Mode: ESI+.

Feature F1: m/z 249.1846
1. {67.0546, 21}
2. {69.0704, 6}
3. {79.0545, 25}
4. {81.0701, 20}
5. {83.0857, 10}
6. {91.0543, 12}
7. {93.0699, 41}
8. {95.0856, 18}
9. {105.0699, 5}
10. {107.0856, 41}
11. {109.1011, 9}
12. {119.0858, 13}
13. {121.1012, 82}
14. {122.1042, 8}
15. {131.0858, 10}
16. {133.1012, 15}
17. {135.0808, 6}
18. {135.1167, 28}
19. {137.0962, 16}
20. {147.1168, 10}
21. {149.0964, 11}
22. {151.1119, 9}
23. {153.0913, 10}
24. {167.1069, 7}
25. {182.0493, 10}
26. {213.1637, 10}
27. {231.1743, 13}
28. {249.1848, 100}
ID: The ion is C16H25O2+. RT 3.8 min.
Annotated peaks: m/z 67.0546 C5H7+ | m/z 69.0704 C5H9+ | m/z 79.0545 C6H7+ | m/z 81.0701 C6H9+ | m/z 83.0857 C6H11+ | m/z 91.0543 C7H7+ | m/z 93.0699 C7H9+ | m/z 95.0856 C7H11+ | m/z 105.0699 C8H9+ | m/z 107.0856 C8H11+ | m/z 109.1011 C8H13+ | m/z 119.0858 C9H11+ | m/z 121.1012 C9H13+ | m/z 131.0858 C10H11+ | m/z 133.1012 C10H13+ | m/z 135.0808 C9H11O+ | m/z 135.1167 C10H15+ | m/z 137.0962 C9H13O+ | m/z 147.1168 C11H15+ | m/z 149.0964 C10H13O+ | m/z 151.1119 C10H15O+ (C6H10O lost) | m/z 153.0913 C9H13O2+ (C7H12 lost) | m/z 167.1069 C10H15O2+ (C6H10 lost) | m/z 213.1637 C16H21+ (2 H2O lost) | m/z 231.1743 C16H23O+ (H2O lost) | m/z 249.1848 C16H25O2+ (precursor)

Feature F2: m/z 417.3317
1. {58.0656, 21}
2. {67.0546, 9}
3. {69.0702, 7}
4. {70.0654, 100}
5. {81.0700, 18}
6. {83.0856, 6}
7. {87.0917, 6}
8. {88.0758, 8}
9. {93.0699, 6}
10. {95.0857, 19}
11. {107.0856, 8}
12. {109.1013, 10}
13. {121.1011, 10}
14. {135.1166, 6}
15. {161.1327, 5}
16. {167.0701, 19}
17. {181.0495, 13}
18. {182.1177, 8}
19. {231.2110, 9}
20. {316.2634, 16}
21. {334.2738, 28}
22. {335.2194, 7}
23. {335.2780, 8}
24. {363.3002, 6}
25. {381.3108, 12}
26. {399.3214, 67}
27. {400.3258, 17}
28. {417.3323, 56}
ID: Formula C22H44N2O5 ([M+H]+), rings plus double bonds: 2. No structure assigned. RT 3.6 min.
Annotated peaks: m/z 58.0656 C3H8N+ | m/z 67.0546 C5H7+ | m/z 69.0702 C5H9+ | m/z 70.0654 C4H8N+ | m/z 81.0700 C6H9+ | m/z 83.0856 C6H11+ | m/z 87.0917 C4H11N2+ | m/z 88.0758 C4H10NO+ | m/z 93.0699 C7H9+ | m/z 95.0857 C7H11+ | m/z 107.0856 C8H11+ | m/z 109.1013 C8H13+ | m/z 121.1011 C9H13+ | m/z 135.1166 C10H15+ | m/z 161.1327 C12H17+ | m/z 167.0701 C9H11O3+ | m/z 181.0495 C9H9O4+ | m/z 182.1177 C10H16NO2+ | m/z 316.2634 C21H34NO+ | m/z 334.2738 C21H36NO2+ (CH9NO3 lost) | m/z 363.3002 C22H39N2O2+ (3 H2O lost) | m/z 381.3108 C22H41N2O3+ (2 H2O lost) | m/z 399.3214 C22H43N2O4+ (H2O lost) | m/z 417.3323 C22H45N2O5+ (precursor)

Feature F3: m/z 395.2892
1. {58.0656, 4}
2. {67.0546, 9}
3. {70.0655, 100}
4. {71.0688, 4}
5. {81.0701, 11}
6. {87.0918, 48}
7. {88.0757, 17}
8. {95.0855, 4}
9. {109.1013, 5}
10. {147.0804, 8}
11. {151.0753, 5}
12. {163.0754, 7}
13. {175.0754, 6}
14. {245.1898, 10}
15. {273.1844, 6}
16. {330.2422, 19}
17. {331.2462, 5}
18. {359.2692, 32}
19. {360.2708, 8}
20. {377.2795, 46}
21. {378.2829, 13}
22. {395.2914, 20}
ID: C22H39N2O4+; most likely C22H38N2O4 as [M+H]+. No structure assigned. RT 3.8 min.
Annotated peaks: m/z 58.0656 C3H8N+ | m/z 67.0546 C5H7+ | m/z 70.0655 C4H8N+ | m/z 81.0701 C6H9+ | m/z 87.0918 C4H11N2+ | m/z 88.0757 C4H10NO+ | m/z 95.0855 C7H11+ | m/z 109.1013 C8H13+ | m/z 147.0804 C10H11O+ | m/z 151.0753 C9H11O2+ | m/z 163.0754 C10H11O2+ | m/z 175.0754 C11H11O2+ | m/z 245.1898 C17H25O+ | m/z 330.2422 C21H32NO2+ (CH7NO2 lost) | m/z 359.2692 C22H35N2O2+ (2 H2O lost) | m/z 377.2795 C22H37N2O3+ (H2O lost) | m/z 395.2914 C22H39N2O4+ (precursor)

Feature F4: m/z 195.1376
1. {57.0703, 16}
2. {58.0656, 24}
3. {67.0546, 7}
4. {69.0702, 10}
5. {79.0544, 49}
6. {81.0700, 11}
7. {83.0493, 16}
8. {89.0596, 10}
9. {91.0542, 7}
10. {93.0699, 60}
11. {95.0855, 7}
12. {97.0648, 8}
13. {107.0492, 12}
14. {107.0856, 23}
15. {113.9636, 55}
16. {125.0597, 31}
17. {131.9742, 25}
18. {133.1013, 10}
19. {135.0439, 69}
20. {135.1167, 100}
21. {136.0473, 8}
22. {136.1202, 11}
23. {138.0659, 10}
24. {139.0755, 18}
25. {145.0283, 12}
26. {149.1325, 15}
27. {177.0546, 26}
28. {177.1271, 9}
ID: The ion is C12H19O2+. RT 3.3 min.
Annotated peaks: m/z 57.0703 C4H9+ | m/z 67.0546 C5H7+ | m/z 69.0702 C5H9+ | m/z 79.0544 C6H7+ | m/z 81.0700 C6H9+ | m/z 83.0493 C5H7O+ | m/z 91.0542 C7H7+ | m/z 93.0699 C7H9+ | m/z 95.0855 C7H11+ | m/z 97.0648 C6H9O+ (C6H10O lost) | m/z 107.0492 C7H7O+ (C5H12O lost) | m/z 107.0856 C8H11+ (C4H8O2 lost) | m/z 125.0597 C7H9O2+ (C5H10 lost) | m/z 133.1013 C10H13+ (C2H6O2 lost) | m/z 135.1167 C10H15+ (C2H4O2 lost) | m/z 139.0755 C8H11O2+ (C4H8 lost) | m/z 149.1325 C11H17+ (CH2O2 lost) | m/z 177.1271 C12H17O+ (H2O lost)

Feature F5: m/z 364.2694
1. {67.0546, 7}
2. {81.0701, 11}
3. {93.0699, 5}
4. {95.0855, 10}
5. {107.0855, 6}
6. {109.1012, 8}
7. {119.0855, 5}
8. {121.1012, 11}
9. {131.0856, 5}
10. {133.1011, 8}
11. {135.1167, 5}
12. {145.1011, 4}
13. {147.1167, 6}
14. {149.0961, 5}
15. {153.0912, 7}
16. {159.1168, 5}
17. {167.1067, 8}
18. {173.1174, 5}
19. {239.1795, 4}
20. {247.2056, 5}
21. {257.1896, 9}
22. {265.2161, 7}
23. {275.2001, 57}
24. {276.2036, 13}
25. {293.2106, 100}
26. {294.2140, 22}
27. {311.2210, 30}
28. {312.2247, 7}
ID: C18H38NO6+; most likely C18H34O6 as [M+NH4]+. No structure assigned. Likely class: Fatty Acyls. RT 3.7 min.
Chance of each structure for C18H34O6 [M+NH4]+: Phloionic acid, O=C(O)CCCCCCCC(O)C(O)CCCCCCCC(=O)O (0.46) | other (0.54)
Annotated peaks: m/z 67.0546 C5H7+ | m/z 81.0701 C6H9+ | m/z 93.0699 C7H9+ | m/z 95.0855 C7H11+ | m/z 107.0855 C8H11+ | m/z 109.1012 C8H13+ | m/z 119.0855 C9H11+ | m/z 121.1012 C9H13+ | m/z 131.0856 C10H11+ | m/z 133.1011 C10H13+ | m/z 135.1167 C10H15+ | m/z 145.1011 C11H13+ | m/z 147.1167 C11H15+ | m/z 149.0961 C10H13O+ | m/z 153.0912 C9H13O2+ | m/z 159.1168 C12H15+ | m/z 167.1067 C10H15O2+ | m/z 173.1174 C9H17O3+ | m/z 247.2056 C17H27O+ | m/z 265.2161 C17H29O2+ (CH9NO4 lost) | m/z 275.2001 C18H27O2+ (H11NO4 lost) | m/z 293.2106 C18H29O3+ (H9NO3 lost) | m/z 311.2210 C18H31O4+ (2 H2O + NH3 lost)

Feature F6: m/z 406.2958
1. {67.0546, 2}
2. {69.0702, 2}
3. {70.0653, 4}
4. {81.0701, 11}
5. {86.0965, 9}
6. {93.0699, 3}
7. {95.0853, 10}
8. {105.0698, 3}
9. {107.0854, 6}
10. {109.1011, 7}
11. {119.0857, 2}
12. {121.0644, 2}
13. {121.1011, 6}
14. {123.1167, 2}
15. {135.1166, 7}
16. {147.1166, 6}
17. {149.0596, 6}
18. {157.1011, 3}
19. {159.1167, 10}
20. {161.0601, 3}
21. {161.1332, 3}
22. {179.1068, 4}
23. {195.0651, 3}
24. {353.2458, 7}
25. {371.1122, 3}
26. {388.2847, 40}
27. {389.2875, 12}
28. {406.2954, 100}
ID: The ion is C24H40NO4+. Likely class: Steroids and steroid derivatives. RT 3.3 min.
Chance of each structure for C24H39NO4 [M+H]+: CC(CCC(=O)O)C1CCC2C3NC(=O)CC4CC(O)CCC4(C)C3CCC12C (0.14) | CC(CCC(=O)O)C1CCC2C3C(=NO)CC4CC(O)CCC4(C)C3CCC12C (0.04) | CC(CCC(=O)O)C1CCC2C3CCC4CC(O)CCC4(C)C3CC(=O)NC12C (0.04) | other (0.78)
Annotated peaks: m/z 67.0546 C5H7+ | m/z 69.0702 C5H9+ | m/z 70.0653 C4H8N+ | m/z 81.0701 C6H9+ | m/z 86.0965 C5H12N+ | m/z 93.0699 C7H9+ | m/z 95.0853 C7H11+ | m/z 105.0698 C8H9+ | m/z 107.0854 C8H11+ | m/z 109.1011 C8H13+ | m/z 119.0857 C9H11+ | m/z 121.0644 C8H9O+ | m/z 121.1011 C9H13+ | m/z 123.1167 C9H15+ | m/z 135.1166 C10H15+ | m/z 147.1166 C11H15+ | m/z 149.0596 C9H9O2+ | m/z 157.1011 C12H13+ | m/z 159.1167 C12H15+ | m/z 161.0601 C10H9O2+ | m/z 161.1332 C12H17+ | m/z 179.1068 C11H15O2+ | m/z 195.0651 C10H11O4+ | m/z 353.2458 C24H33O2+ (2 H2O + NH3 lost) | m/z 388.2847 C24H38NO3+ (H2O lost) | m/z 406.2954 C24H40NO4+ (precursor)

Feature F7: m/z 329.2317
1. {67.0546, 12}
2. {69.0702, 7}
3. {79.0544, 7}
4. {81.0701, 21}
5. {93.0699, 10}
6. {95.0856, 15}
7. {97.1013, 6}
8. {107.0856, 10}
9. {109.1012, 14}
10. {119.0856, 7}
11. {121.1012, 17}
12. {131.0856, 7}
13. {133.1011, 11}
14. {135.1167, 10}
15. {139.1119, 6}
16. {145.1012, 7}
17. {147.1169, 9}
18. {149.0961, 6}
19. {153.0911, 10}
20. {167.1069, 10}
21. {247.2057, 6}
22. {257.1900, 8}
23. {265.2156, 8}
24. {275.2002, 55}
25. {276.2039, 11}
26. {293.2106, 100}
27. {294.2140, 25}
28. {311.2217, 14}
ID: The ion is C18H33O5+. Likely class: Fatty Acyls. RT 3.7 min.
Annotated peaks: m/z 67.0546 C5H7+ | m/z 69.0702 C5H9+ | m/z 79.0544 C6H7+ | m/z 81.0701 C6H9+ | m/z 93.0699 C7H9+ | m/z 95.0856 C7H11+ | m/z 97.1013 C7H13+ | m/z 107.0856 C8H11+ | m/z 109.1012 C8H13+ | m/z 119.0856 C9H11+ | m/z 121.1012 C9H13+ | m/z 131.0856 C10H11+ | m/z 133.1011 C10H13+ | m/z 135.1167 C10H15+ | m/z 139.1119 C9H15O+ | m/z 145.1012 C11H13+ | m/z 147.1169 C11H15+ | m/z 149.0961 C10H13O+ | m/z 153.0911 C9H13O2+ | m/z 167.1069 C10H15O2+ | m/z 247.2057 C17H27O+ (CH6O4 lost) | m/z 257.1900 C18H25O+ (H8O4 lost) | m/z 265.2156 C17H29O2+ (CH2O2 + H2O lost) | m/z 275.2002 C18H27O2+ (3 H2O lost) | m/z 293.2106 C18H29O3+ (2 H2O lost) | m/z 311.2217 C18H31O4+ (H2O lost)

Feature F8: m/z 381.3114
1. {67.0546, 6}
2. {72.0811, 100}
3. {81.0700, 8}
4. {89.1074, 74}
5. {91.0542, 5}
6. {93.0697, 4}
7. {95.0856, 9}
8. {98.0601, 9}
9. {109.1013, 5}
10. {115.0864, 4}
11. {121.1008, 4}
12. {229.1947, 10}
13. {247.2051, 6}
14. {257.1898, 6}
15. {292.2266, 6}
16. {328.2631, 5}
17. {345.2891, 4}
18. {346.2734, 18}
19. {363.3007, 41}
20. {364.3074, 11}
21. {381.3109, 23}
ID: C22H41N2O3+; most likely C22H40N2O3 as [M+H]+. No structure assigned. RT 3.5 min.
Chance of each structure for C22H40N2O3 [M+H]+: CCCCCC(O)C=CC1CCC(=O)C1CCCCC(=O)NCCCCN (in silico) (0.11) | other (0.89)
Annotated peaks: m/z 67.0546 C5H7+ | m/z 72.0811 C4H10N+ | m/z 81.0700 C6H9+ | m/z 89.1074 C4H13N2+ | m/z 91.0542 C7H7+ | m/z 93.0697 C7H9+ | m/z 95.0856 C7H11+ | m/z 98.0601 C5H8NO+ | m/z 109.1013 C8H13+ | m/z 115.0864 C5H11N2O+ | m/z 121.1008 C9H13+ | m/z 247.2051 C17H27O+ | m/z 292.2266 C18H30NO2+ (C4H11NO lost) | m/z 328.2631 C22H34NO+ (2 H2O + NH3 lost) | m/z 345.2891 C22H37N2O+ (2 H2O lost) | m/z 346.2734 C22H36NO2+ (H2O + NH3 lost) | m/z 363.3007 C22H39N2O2+ (H2O lost) | m/z 364.3074 C22H40N2O2+• | m/z 381.3109 C22H41N2O3+ (precursor)

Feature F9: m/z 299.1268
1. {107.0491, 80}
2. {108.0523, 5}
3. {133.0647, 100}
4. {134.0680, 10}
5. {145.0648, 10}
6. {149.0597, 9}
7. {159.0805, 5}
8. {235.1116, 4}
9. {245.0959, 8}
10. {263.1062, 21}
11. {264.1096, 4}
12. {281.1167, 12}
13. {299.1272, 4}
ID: Putatively Enterolactone (C18H18O4, [M+H]+): c1ccc(O)cc1CC1COC(=O)C1Cc1cccc(O)c1 Regioisomers cannot be ruled out by MS2. (Furanoid lignans). RT 3.6 min.
Annotated peaks: m/z 107.0491 C7H7O+ | m/z 133.0647 C9H9O+ | m/z 145.0648 C10H9O+ | m/z 149.0597 C9H9O2+ | m/z 159.0805 C11H11O+ | m/z 235.1116 C17H15O+ (CH2O2 + H2O lost) | m/z 245.0959 C18H13O+ (3 H2O lost) | m/z 263.1062 C18H15O2+ (2 H2O lost) | m/z 281.1167 C18H17O3+ (H2O lost) | m/z 299.1272 C18H19O4+ (precursor)

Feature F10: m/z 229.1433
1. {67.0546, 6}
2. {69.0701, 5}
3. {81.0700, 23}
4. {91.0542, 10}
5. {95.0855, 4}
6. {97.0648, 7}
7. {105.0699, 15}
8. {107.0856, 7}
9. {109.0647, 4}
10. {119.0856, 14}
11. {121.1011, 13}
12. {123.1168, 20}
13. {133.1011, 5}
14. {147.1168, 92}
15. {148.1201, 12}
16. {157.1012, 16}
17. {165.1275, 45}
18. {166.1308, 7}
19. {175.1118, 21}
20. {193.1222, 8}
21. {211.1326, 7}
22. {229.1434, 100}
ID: [M+H]+ of C12H20O4. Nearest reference: FA 12:2;O2; the fit is partial. (fatty acid). RT 3.5 min.
Annotated peaks: m/z 67.0546 C5H7+ | m/z 69.0701 C5H9+ | m/z 81.0700 C6H9+ | m/z 91.0542 C7H7+ | m/z 95.0855 C7H11+ | m/z 97.0648 C6H9O+ | m/z 105.0699 C8H9+ | m/z 107.0856 C8H11+ | m/z 109.0647 C7H9O+ | m/z 119.0856 C9H11+ | m/z 121.1011 C9H13+ | m/z 123.1168 C9H15+ | m/z 133.1011 C10H13+ (C2H8O4 lost) | m/z 147.1168 C11H15+ (CH6O4 lost) | m/z 157.1012 C12H13+ (H8O4 lost) | m/z 165.1275 C11H17O+ (CH2O2 + H2O lost) | m/z 175.1118 C12H15O+ (3 H2O lost) | m/z 193.1222 C12H17O2+ (2 H2O lost) | m/z 229.1434 C12H21O4+ (precursor)

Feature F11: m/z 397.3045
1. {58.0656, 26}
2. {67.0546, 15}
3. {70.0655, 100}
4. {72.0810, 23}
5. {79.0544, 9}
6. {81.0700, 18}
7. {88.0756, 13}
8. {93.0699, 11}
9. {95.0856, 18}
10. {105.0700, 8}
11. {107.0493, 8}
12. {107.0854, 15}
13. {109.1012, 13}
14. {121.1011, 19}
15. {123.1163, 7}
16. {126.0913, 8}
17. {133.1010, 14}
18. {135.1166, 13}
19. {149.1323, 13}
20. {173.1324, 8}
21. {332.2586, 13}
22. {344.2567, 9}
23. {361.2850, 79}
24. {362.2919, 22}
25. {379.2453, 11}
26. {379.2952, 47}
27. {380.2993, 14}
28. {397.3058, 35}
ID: Best ion formula, uncertain: C22H41N2O4+. RT 3.6 min.
Annotated peaks: m/z 58.0656 C3H8N+ | m/z 67.0546 C5H7+ | m/z 70.0655 C4H8N+ | m/z 72.0810 C4H10N+ | m/z 79.0544 C6H7+ | m/z 81.0700 C6H9+ | m/z 88.0756 C4H10NO+ | m/z 93.0699 C7H9+ | m/z 95.0856 C7H11+ | m/z 105.0700 C8H9+ | m/z 107.0493 C7H7O+ | m/z 107.0854 C8H11+ | m/z 109.1012 C8H13+ | m/z 121.1011 C9H13+ | m/z 123.1163 C9H15+ | m/z 126.0913 C7H12NO+ | m/z 133.1010 C10H13+ | m/z 135.1166 C10H15+ | m/z 149.1323 C11H17+ | m/z 173.1324 C13H17+ | m/z 332.2586 C21H34NO2+ (CH7NO2 lost) | m/z 344.2567 C22H34NO2+ (2 H2O + NH3 lost) | m/z 361.2850 C22H37N2O2+ (2 H2O lost) | m/z 362.2919 C22H38N2O2+• | m/z 379.2952 C22H39N2O3+ (H2O lost) | m/z 397.3058 C22H41N2O4+ (precursor)

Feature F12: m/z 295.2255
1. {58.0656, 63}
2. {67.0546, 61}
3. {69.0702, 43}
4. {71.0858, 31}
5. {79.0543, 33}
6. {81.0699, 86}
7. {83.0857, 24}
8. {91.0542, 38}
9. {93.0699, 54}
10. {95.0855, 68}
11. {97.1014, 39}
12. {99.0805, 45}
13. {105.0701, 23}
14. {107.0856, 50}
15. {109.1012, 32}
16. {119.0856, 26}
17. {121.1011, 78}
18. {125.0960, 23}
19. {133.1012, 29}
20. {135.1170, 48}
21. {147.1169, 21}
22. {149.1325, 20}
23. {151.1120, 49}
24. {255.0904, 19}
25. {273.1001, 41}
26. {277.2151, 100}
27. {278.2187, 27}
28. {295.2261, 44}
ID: The ion is C18H31O3+. RT 3.6 min.
Annotated peaks: m/z 67.0546 C5H7+ | m/z 69.0702 C5H9+ | m/z 71.0858 C5H11+ | m/z 79.0543 C6H7+ | m/z 81.0699 C6H9+ | m/z 83.0857 C6H11+ | m/z 91.0542 C7H7+ | m/z 93.0699 C7H9+ | m/z 95.0855 C7H11+ | m/z 97.1014 C7H13+ | m/z 99.0805 C6H11O+ | m/z 105.0701 C8H9+ | m/z 107.0856 C8H11+ | m/z 109.1012 C8H13+ | m/z 119.0856 C9H11+ | m/z 121.1011 C9H13+ | m/z 125.0960 C8H13O+ | m/z 133.1012 C10H13+ | m/z 135.1170 C10H15+ | m/z 147.1169 C11H15+ | m/z 149.1325 C11H17+ | m/z 151.1120 C10H15O+ | m/z 277.2151 C18H29O2+ (H2O lost) | m/z 295.2261 C18H31O3+ (precursor)

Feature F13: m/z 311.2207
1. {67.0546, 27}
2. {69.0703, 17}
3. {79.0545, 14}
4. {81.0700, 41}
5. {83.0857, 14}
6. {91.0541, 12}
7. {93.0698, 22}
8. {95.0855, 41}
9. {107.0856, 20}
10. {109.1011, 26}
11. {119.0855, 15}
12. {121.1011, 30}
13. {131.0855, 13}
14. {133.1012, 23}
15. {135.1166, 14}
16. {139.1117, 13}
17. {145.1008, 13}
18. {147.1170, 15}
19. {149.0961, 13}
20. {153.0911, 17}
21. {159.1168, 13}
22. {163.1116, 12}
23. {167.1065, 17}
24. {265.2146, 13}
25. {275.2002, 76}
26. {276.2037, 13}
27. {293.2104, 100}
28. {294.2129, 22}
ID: The ion is C18H31O4+. Likely class: Fatty Acyls. RT 3.7 min.
Annotated peaks: m/z 67.0546 C5H7+ | m/z 69.0703 C5H9+ | m/z 79.0545 C6H7+ | m/z 81.0700 C6H9+ | m/z 83.0857 C6H11+ | m/z 91.0541 C7H7+ | m/z 93.0698 C7H9+ | m/z 95.0855 C7H11+ | m/z 107.0856 C8H11+ | m/z 109.1011 C8H13+ | m/z 119.0855 C9H11+ | m/z 121.1011 C9H13+ | m/z 131.0855 C10H11+ | m/z 133.1012 C10H13+ | m/z 135.1166 C10H15+ | m/z 139.1117 C9H15O+ | m/z 145.1008 C11H13+ | m/z 147.1170 C11H15+ | m/z 149.0961 C10H13O+ | m/z 153.0911 C9H13O2+ | m/z 159.1168 C12H15+ | m/z 163.1116 C11H15O+ | m/z 167.1065 C10H15O2+ | m/z 265.2146 C17H29O2+ (CH2O2 lost) | m/z 275.2002 C18H27O2+ (2 H2O lost) | m/z 293.2104 C18H29O3+ (H2O lost)

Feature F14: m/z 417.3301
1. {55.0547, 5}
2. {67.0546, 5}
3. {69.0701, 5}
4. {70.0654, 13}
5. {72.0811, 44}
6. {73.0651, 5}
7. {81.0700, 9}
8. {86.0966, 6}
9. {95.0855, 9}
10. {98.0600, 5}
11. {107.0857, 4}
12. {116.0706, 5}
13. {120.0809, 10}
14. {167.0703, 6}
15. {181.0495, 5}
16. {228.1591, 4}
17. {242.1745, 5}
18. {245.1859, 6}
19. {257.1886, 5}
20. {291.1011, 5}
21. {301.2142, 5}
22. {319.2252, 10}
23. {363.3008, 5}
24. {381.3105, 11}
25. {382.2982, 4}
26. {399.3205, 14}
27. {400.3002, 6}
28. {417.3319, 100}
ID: The ion is C22H45N2O5+. RT 3.2 min.
Annotated peaks: m/z 55.0547 C4H7+ | m/z 67.0546 C5H7+ | m/z 69.0701 C5H9+ | m/z 70.0654 C4H8N+ | m/z 72.0811 C4H10N+ | m/z 73.0651 C4H9O+ | m/z 81.0700 C6H9+ | m/z 86.0966 C5H12N+ | m/z 95.0855 C7H11+ | m/z 98.0600 C5H8NO+ | m/z 107.0857 C8H11+ | m/z 116.0706 C5H10NO2+ | m/z 120.0809 C8H10N+ | m/z 167.0703 C9H11O3+ | m/z 181.0495 C9H9O4+ | m/z 228.1591 C12H22NO3+ | m/z 242.1745 C13H24NO3+ | m/z 245.1859 C12H25N2O3+ | m/z 301.2142 C15H29N2O4+ | m/z 319.2252 C15H31N2O5+ (C7H14 lost) | m/z 363.3008 C22H39N2O2+ (3 H2O lost) | m/z 381.3105 C22H41N2O3+ (2 H2O lost) | m/z 399.3205 C22H43N2O4+ (H2O lost) | m/z 417.3319 C22H45N2O5+ (precursor)

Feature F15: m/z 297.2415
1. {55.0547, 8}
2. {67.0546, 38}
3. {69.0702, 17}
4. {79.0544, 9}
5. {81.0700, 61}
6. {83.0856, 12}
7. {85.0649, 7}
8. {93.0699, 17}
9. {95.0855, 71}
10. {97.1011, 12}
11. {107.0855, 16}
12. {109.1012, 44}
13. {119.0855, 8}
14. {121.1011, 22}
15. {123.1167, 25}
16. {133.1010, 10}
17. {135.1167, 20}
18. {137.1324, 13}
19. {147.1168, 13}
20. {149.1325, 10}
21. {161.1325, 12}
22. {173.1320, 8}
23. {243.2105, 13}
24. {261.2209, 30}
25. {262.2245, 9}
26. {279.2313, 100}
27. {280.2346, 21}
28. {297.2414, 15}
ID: The ion is C18H33O3+. RT 3.7 min.
Annotated peaks: m/z 55.0547 C4H7+ | m/z 67.0546 C5H7+ | m/z 69.0702 C5H9+ | m/z 79.0544 C6H7+ | m/z 81.0700 C6H9+ | m/z 83.0856 C6H11+ | m/z 85.0649 C5H9O+ | m/z 93.0699 C7H9+ | m/z 95.0855 C7H11+ | m/z 97.1011 C7H13+ | m/z 107.0855 C8H11+ | m/z 109.1012 C8H13+ | m/z 119.0855 C9H11+ | m/z 121.1011 C9H13+ | m/z 123.1167 C9H15+ | m/z 133.1010 C10H13+ | m/z 135.1167 C10H15+ | m/z 137.1324 C10H17+ | m/z 147.1168 C11H15+ | m/z 149.1325 C11H17+ | m/z 161.1325 C12H17+ | m/z 243.2105 C18H27+ (3 H2O lost) | m/z 261.2209 C18H29O+ (2 H2O lost) | m/z 279.2313 C18H31O2+ (H2O lost) | m/z 297.2414 C18H33O3+ (precursor)

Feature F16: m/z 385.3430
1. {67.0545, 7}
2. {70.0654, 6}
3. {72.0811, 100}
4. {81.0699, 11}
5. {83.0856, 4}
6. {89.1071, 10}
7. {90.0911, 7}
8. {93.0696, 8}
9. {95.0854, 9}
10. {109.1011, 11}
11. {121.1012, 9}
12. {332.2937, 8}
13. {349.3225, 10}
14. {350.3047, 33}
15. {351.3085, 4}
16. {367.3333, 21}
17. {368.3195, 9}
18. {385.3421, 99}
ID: The ion is C22H45N2O3+. RT 3.8 min.
Annotated peaks: m/z 67.0545 C5H7+ | m/z 70.0654 C4H8N+ | m/z 72.0811 C4H10N+ | m/z 81.0699 C6H9+ | m/z 83.0856 C6H11+ | m/z 89.1071 C4H13N2+ | m/z 90.0911 C4H12NO+ | m/z 93.0696 C7H9+ | m/z 95.0854 C7H11+ | m/z 109.1011 C8H13+ | m/z 121.1012 C9H13+ | m/z 332.2937 C22H38NO+ (2 H2O + NH3 lost) | m/z 349.3225 C22H41N2O+ (2 H2O lost) | m/z 350.3047 C22H40NO2+ (H2O + NH3 lost) | m/z 367.3333 C22H43N2O2+ (H2O lost) | m/z 385.3421 C22H45N2O3+ (precursor)

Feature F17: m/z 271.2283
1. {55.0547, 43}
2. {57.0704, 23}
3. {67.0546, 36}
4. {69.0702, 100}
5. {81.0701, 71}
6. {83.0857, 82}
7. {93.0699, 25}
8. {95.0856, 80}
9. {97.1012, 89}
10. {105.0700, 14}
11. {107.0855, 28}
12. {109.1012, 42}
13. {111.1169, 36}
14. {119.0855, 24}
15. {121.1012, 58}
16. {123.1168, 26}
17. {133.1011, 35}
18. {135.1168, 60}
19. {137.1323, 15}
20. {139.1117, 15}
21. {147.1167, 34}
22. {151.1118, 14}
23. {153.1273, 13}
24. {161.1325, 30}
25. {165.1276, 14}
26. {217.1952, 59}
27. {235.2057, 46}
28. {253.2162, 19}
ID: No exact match. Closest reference: 16-hydroxypalmitic acid, O=C(O)CCCCCCCCCCCCCCCO ([M+H]+ 273.2424), shifted by -2.0157 (-H2). 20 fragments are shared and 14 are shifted. Ion C16H31O3+, neutral C16H30O3. Probably two fewer hydrogens (one more ring or double bond); the site is not known. Treat the relationship as a lead only. RT 3.9 min.
Annotated peaks: m/z 55.0547 C4H7+ | m/z 57.0704 C4H9+ | m/z 67.0546 C5H7+ | m/z 69.0702 C5H9+ | m/z 81.0701 C6H9+ | m/z 83.0857 C6H11+ | m/z 93.0699 C7H9+ | m/z 95.0856 C7H11+ | m/z 97.1012 C7H13+ | m/z 105.0700 C8H9+ | m/z 107.0855 C8H11+ | m/z 109.1012 C8H13+ | m/z 111.1169 C8H15+ | m/z 119.0855 C9H11+ | m/z 121.1012 C9H13+ | m/z 123.1168 C9H15+ | m/z 133.1011 C10H13+ | m/z 135.1168 C10H15+ | m/z 137.1323 C10H17+ | m/z 139.1117 C9H15O+ | m/z 147.1167 C11H15+ | m/z 153.1273 C10H17O+ | m/z 217.1952 C16H25+ (3 H2O lost) | m/z 235.2057 C16H27O+ (2 H2O lost) | m/z 253.2162 C16H29O2+ (H2O lost)

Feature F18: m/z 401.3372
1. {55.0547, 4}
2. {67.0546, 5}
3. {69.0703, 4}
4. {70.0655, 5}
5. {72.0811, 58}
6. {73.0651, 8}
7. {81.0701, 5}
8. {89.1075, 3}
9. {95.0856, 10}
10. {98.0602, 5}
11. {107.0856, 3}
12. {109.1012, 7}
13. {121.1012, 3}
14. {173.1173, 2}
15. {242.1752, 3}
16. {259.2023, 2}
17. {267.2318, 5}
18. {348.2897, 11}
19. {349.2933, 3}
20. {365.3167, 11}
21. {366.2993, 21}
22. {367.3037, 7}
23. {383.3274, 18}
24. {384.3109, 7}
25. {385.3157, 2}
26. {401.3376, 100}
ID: C22H45N2O4+; most likely C22H44N2O4 as [M+H]+. No structure assigned. RT 3.6 min.
Annotated peaks: m/z 55.0547 C4H7+ | m/z 67.0546 C5H7+ | m/z 69.0703 C5H9+ | m/z 70.0655 C4H8N+ | m/z 72.0811 C4H10N+ | m/z 73.0651 C4H9O+ | m/z 81.0701 C6H9+ | m/z 89.1075 C4H13N2+ | m/z 95.0856 C7H11+ | m/z 98.0602 C5H8NO+ | m/z 107.0856 C8H11+ | m/z 109.1012 C8H13+ | m/z 121.1012 C9H13+ | m/z 173.1173 C9H17O3+ | m/z 242.1752 C13H24NO3+ | m/z 259.2023 C13H27N2O3+ | m/z 267.2318 C17H31O2+ | m/z 348.2897 C22H38NO2+ (2 H2O + NH3 lost) | m/z 365.3167 C22H41N2O2+ (2 H2O lost) | m/z 366.2993 C22H40NO3+ (H2O + NH3 lost) | m/z 383.3274 C22H43N2O3+ (H2O lost) | m/z 384.3109 C22H42NO4+ (NH3 lost) | m/z 401.3376 C22H45N2O4+ (precursor)

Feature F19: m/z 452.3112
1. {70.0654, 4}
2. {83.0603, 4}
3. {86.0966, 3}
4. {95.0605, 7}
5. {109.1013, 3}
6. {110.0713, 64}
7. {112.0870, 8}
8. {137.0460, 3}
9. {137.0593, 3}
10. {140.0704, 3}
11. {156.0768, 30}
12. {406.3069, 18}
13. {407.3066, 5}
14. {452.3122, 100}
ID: C24H42N3O5+; most likely C24H41N3O5 as [M+H]+. No structure assigned. Likely class: Carboxylic acids and derivatives. RT 3.4 min.
Chance of each structure for C24H41N3O5 [M+H]+: O=C(O)CCCCCCCCCCCCCCCCC(=O)NC(Cc1cnc[nH]1)C(=O)O (in silico) (0.12) | O=C(CCCCCCCC1OC1CCCCCCCCO)NC(Cc1cnc[nH]1)C(=O)O (in silico) (0.04) | other (0.84)
Annotated peaks: m/z 70.0654 C4H8N+ | m/z 83.0603 C4H7N2+ | m/z 86.0966 C5H12N+ | m/z 95.0605 C5H7N2+ | m/z 109.1013 C8H13+ | m/z 110.0713 C5H8N3+ | m/z 112.0870 C5H10N3+ | m/z 137.0593 C8H9O2+ | m/z 140.0704 C7H10NO2+ | m/z 156.0768 C6H10N3O2+ | m/z 406.3069 C23H40N3O3+ (CH2O2 lost) | m/z 452.3122 C24H42N3O5+ (precursor)

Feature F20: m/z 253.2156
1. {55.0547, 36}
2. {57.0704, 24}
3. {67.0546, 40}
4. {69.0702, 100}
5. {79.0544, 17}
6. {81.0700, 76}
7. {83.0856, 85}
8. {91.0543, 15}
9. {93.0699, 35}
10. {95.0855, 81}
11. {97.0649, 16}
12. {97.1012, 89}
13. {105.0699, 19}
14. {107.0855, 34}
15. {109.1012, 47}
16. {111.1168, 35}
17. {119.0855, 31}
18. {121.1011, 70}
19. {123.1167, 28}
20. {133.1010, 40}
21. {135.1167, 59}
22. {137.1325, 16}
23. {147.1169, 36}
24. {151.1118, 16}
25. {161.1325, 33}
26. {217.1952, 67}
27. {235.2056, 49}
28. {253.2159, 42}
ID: The ion is C16H29O2+. Likely class: Fatty Acyls. RT 3.9 min.
Annotated peaks: m/z 55.0547 C4H7+ | m/z 57.0704 C4H9+ | m/z 67.0546 C5H7+ | m/z 69.0702 C5H9+ | m/z 79.0544 C6H7+ | m/z 81.0700 C6H9+ | m/z 83.0856 C6H11+ | m/z 91.0543 C7H7+ | m/z 93.0699 C7H9+ | m/z 95.0855 C7H11+ | m/z 97.0649 C6H9O+ | m/z 97.1012 C7H13+ | m/z 105.0699 C8H9+ | m/z 107.0855 C8H11+ | m/z 109.1012 C8H13+ | m/z 111.1168 C8H15+ | m/z 119.0855 C9H11+ | m/z 121.1011 C9H13+ | m/z 123.1167 C9H15+ | m/z 133.1010 C10H13+ | m/z 135.1167 C10H15+ | m/z 137.1325 C10H17+ | m/z 151.1118 C10H15O+ | m/z 217.1952 C16H25+ (2 H2O lost) | m/z 235.2056 C16H27O+ (H2O lost) | m/z 253.2159 C16H29O2+ (precursor)

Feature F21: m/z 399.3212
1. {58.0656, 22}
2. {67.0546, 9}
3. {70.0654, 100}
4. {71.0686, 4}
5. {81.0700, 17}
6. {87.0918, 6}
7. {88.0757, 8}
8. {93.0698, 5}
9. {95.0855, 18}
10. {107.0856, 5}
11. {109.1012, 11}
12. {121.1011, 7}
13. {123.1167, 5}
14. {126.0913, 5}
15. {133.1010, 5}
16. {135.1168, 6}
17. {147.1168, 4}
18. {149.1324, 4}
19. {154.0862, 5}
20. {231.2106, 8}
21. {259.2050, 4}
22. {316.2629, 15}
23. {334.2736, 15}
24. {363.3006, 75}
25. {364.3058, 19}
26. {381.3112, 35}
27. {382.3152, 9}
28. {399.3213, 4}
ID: C22H43N2O4+; most likely C22H42N2O4 as [M+H]+. No structure assigned. RT 3.9 min.
Annotated peaks: m/z 58.0656 C3H8N+ | m/z 67.0546 C5H7+ | m/z 70.0654 C4H8N+ | m/z 81.0700 C6H9+ | m/z 87.0918 C4H11N2+ | m/z 88.0757 C4H10NO+ | m/z 93.0698 C7H9+ | m/z 95.0855 C7H11+ | m/z 107.0856 C8H11+ | m/z 109.1012 C8H13+ | m/z 121.1011 C9H13+ | m/z 123.1167 C9H15+ | m/z 126.0913 C7H12NO+ | m/z 133.1010 C10H13+ | m/z 135.1168 C10H15+ | m/z 147.1168 C11H15+ | m/z 149.1324 C11H17+ | m/z 154.0862 C8H12NO2+ | m/z 316.2629 C21H34NO+ (CH9NO3 lost) | m/z 334.2736 C21H36NO2+ (CH7NO2 lost) | m/z 363.3006 C22H39N2O2+ (2 H2O lost) | m/z 381.3112 C22H41N2O3+ (H2O lost) | m/z 399.3213 C22H43N2O4+ (precursor)

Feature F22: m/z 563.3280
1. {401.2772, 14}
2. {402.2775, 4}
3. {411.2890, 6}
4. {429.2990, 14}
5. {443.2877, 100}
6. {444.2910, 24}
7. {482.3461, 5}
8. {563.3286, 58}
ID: Unassigned. RT 3.8 min.

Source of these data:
Organism: Mus musculus
Mass spectrometer: Q Exactive
Study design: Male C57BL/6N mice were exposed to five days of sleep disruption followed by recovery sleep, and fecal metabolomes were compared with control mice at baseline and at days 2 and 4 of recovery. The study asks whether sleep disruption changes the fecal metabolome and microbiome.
Material: feces
Method: C18 UHPLC, Q Exactive, positive mode
Strain: C57BL/6N
Study: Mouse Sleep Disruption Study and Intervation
